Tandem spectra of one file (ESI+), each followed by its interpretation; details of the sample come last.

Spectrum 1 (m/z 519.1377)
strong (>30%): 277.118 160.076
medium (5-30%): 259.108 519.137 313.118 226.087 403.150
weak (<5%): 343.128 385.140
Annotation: Unknown. RT = 339 s

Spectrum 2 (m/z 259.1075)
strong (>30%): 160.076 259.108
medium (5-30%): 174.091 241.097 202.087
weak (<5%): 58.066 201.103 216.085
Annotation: Ion formula C14H15N2O3+; adduct and structure open. (p = 0.99). RT = 339 s.
Peak assignments: 259.108 precursor; 241.097 C14H13N2O2+; 202.087 C12H12NO2+; 174.091 C11H12NO+; 160.076 C10H10NO+; 58.066 C3H8N+

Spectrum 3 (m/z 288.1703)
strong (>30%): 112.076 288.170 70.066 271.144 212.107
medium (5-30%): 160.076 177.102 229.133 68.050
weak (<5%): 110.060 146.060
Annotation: Ion C16H22N3O2+, likely [M+H]+ of C16H21N3O2; structure open. (p = 0.71). RT = 340 s.
Peak assignments: 288.170 precursor; 271.144 C16H19N2O2+; 229.133 C14H17N2O+; 212.107 C14H14NO+; 177.102 C10H13N2O+; 160.076 C10H10NO+; 112.076 C6H10NO+; 70.066 C4H8N+; 68.050 C4H6N+

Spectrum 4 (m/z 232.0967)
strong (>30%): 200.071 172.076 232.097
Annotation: Ion formula C13H14NO3+; adduct and structure open. (p = 0.98). RT = 342 s.
Peak assignments: 232.097 precursor; 200.071 C12H10NO2+; 172.076 C11H10NO+

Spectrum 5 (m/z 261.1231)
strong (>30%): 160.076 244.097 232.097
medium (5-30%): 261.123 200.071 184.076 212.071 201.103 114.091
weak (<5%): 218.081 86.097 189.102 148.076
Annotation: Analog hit: Piperine | O=C(C=CC=Cc1ccc2c(c1)OCO2)N1CCCCC1 | [M+NH4]+ | delta -42.0470 | -C3H6. So [M+NH4]+ of C14H13NO3. Treat the relationship as a lead only. RT = 343 s.
Peak assignments: 261.123 precursor; 244.097 C14H14NO3+; 232.097 C13H14NO3+; 218.081 C12H12NO3+; 200.071 C12H10NO2+; 184.076 C12H10NO+; 160.076 C10H10NO+; 148.076 C9H10NO+

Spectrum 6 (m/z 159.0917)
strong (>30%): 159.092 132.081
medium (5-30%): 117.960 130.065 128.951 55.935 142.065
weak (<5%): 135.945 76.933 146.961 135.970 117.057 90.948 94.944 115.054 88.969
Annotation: Ion formula C10H11N2+; adduct and structure open. Another ion of the same compound would help confirm this. (p = 0.95). RT = 344 s.
Peak assignments: 159.092 precursor; 142.065 C10H8N+; 132.081 C9H10N+; 130.065 C9H8N+

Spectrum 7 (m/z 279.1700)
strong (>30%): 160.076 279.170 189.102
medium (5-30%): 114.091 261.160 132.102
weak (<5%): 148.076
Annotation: Ion C15H23N2O3+, likely [M+H]+ of C15H22N2O3; structure open. (p = 0.98). RT = 344 s.
Chance of each structure for C15H22N2O3 [M+H]+: CC(C)(O)C(O)CNCCc1c[nH]c2ccc(O)cc12 (in silico) (0.16); something else (0.84)
Peak assignments: 279.170 precursor; 261.160 C15H21N2O2+; 189.102 C11H13N2O+; 160.076 C10H10NO+; 148.076 C9H10NO+; 132.102 C6H14NO2+; 114.091 C6H12NO+

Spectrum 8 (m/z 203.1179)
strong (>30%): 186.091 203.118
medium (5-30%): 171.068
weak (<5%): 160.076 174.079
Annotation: Ion C12H15N2O+, likely [M+H]+ of C12H14N2O; structure open. (p = 0.84). RT = 345 s.
Peak assignments: 203.118 precursor; 186.091 C12H12NO+

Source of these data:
Source: Caenorhabditis elegans
Mass spectrometer: Q Exactive HF
Method: positive mode, MS2 top10
Genotype: wild type
Strain: N2 (wild type)
Material: worm body (endo-metabolome)
Dataset: Serotonin biosynthesis and metabolism in C. elegans
